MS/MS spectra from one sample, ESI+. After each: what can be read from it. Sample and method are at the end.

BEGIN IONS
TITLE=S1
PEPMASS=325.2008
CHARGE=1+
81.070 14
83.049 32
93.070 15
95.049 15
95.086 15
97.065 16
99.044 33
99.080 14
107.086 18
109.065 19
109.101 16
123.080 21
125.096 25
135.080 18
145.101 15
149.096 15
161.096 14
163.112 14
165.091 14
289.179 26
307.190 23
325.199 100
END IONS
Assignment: Unknown. Observed at 3.4 min.

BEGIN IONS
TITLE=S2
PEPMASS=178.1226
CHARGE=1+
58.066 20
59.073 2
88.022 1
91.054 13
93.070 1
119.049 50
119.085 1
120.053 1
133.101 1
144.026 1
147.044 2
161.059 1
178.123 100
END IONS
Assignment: The ion is C11H16NO+. Likely class: Benzene and substituted derivatives. Confidence 1.00. Observed at 3.5 min.
Chance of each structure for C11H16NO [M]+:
  0.31 (3-formylphenyl)methyl-trimethylazanium, C[N+](C)(C)Cc1cccc(C=O)c1
  0.27 (2-formylphenyl)methyl-trimethylazanium, C[N+](C)(C)Cc1ccccc1C=O
  0.16 trimethyl(phenacyl)azanium, C[N+](C)(C)CC(=O)c1ccccc1
  0.04 (4-formylphenyl)methyl-trimethylazanium, C[N+](C)(C)Cc1ccc(C=O)cc1
  0.22 something else
Annotated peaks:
  178.123 = precursor
  119.049 = C8H7O+ (loss of C3H9N)
  91.054 = C7H7+ (loss of C4H9NO)
  58.066 = C3H8N+

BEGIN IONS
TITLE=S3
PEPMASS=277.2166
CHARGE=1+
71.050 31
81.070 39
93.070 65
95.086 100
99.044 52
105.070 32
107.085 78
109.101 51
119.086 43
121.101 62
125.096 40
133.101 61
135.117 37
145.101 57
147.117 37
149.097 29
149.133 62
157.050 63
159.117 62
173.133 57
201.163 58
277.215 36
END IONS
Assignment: The ion is C18H29O2+. Confidence 0.98. Observed at 3.5 min.
Annotated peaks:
  277.215 = precursor
  201.163 = C15H21+ (loss of C3H8O2)
  173.133 = C13H17+
  159.117 = C12H15+
  149.133 = C11H17+
  149.097 = C10H13O+
  147.117 = C11H15+
  145.101 = C11H13+
  135.117 = C10H15+
  133.101 = C10H13+
  125.096 = C8H13O+
  121.101 = C9H13+
  119.086 = C9H11+
  109.101 = C8H13+
  107.085 = C8H11+
  105.070 = C8H9+
  99.044 = C5H7O2+
  95.086 = C7H11+
  93.070 = C7H9+
  81.070 = C6H9+
  71.050 = C4H7O+

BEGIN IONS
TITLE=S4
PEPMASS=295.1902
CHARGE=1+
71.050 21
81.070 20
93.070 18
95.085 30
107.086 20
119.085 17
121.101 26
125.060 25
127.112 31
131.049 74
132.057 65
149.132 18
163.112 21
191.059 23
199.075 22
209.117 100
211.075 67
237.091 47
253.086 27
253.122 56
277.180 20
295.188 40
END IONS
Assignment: The ion is C17H27O4+. Confidence 0.91. Observed at 3.5 min.
Annotated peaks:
  295.188 = precursor
  277.180 = C17H25O3+ (loss of H2O)
  209.117 = C12H17O3+ (loss of C5H10O)
  163.112 = C11H15O+
  149.132 = C11H17+
  132.057 = C9H8O+•
  131.049 = C9H7O+
  127.112 = C8H15O+
  125.060 = C7H9O2+
  121.101 = C9H13+
  119.085 = C9H11+
  107.086 = C8H11+
  95.085 = C7H11+
  93.070 = C7H9+
  81.070 = C6H9+
  71.050 = C4H7O+

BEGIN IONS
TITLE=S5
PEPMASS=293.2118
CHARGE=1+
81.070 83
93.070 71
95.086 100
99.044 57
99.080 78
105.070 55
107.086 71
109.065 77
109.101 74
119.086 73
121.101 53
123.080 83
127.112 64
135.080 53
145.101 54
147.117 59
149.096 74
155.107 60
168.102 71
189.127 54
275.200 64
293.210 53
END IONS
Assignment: The ion is C18H29O3+. Confidence 1.00. Observed at 3.5 min.
Annotated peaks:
  293.210 = precursor
  275.200 = C18H27O2+ (loss of H2O)
  189.127 = C13H17O+
  155.107 = C9H15O2+
  149.096 = C10H13O+
  147.117 = C11H15+
  145.101 = C11H13+
  135.080 = C9H11O+
  127.112 = C8H15O+
  123.080 = C8H11O+
  121.101 = C9H13+
  119.086 = C9H11+
  109.101 = C8H13+
  109.065 = C7H9O+
  107.086 = C8H11+
  105.070 = C8H9+
  99.080 = C6H11O+
  99.044 = C5H7O2+
  95.086 = C7H11+
  93.070 = C7H9+
  81.070 = C6H9+

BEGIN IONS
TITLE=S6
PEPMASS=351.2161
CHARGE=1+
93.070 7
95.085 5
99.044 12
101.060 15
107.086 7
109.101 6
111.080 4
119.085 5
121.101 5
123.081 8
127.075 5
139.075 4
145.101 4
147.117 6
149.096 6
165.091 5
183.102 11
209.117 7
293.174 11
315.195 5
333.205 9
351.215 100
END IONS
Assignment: The ion is C20H31O5+. Confidence 1.00. Observed at 3.5 min.
Annotated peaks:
  351.215 = precursor
  333.205 = C20H29O4+ (loss of H2O)
  315.195 = C20H27O3+ (loss of 2 H2O)
  293.174 = C17H25O4+ (loss of C3H6O)
  209.117 = C12H17O3+
  183.102 = C10H15O3+
  165.091 = C10H13O2+
  149.096 = C10H13O+
  147.117 = C11H15+
  145.101 = C11H13+
  139.075 = C8H11O2+
  127.075 = C7H11O2+
  123.081 = C8H11O+
  121.101 = C9H13+
  119.085 = C9H11+
  111.080 = C7H11O+
  109.101 = C8H13+
  107.086 = C8H11+
  101.060 = C5H9O2+
  99.044 = C5H7O2+
  95.085 = C7H11+
  93.070 = C7H9+

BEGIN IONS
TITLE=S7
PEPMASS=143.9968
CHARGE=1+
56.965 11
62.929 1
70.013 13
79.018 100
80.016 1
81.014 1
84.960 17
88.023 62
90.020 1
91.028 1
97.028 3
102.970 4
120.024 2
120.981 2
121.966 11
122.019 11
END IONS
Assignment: No annotation. Observed at 3.6 min.

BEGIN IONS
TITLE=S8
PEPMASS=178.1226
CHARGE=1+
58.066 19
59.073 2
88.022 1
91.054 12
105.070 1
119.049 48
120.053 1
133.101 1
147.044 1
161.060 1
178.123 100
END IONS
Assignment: The ion is C11H16NO+. Confidence 1.00. Observed at 3.7 min.
Chance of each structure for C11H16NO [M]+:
  0.31 (3-formylphenyl)methyl-trimethylazanium, C[N+](C)(C)Cc1cccc(C=O)c1
  0.27 (2-formylphenyl)methyl-trimethylazanium, C[N+](C)(C)Cc1ccccc1C=O
  0.16 trimethyl(phenacyl)azanium, C[N+](C)(C)CC(=O)c1ccccc1
  0.04 (4-formylphenyl)methyl-trimethylazanium, C[N+](C)(C)Cc1ccc(C=O)cc1
  0.22 something else
Annotated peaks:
  178.123 = precursor
  119.049 = C8H7O+ (loss of C3H9N)
  91.054 = C7H7+ (loss of C4H9NO)
  58.066 = C3H8N+

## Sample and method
Organism or sample type: Homo sapiens
Acquired on: Q Exactive
Extract: ethanol-water (9:1)
Material: anal region
Clinical group: healthy
Method: C18 positive ESI, Q Exactive
Study: Amerindians UrbanizationGradient
Keywords: feces, urine, skin, urban
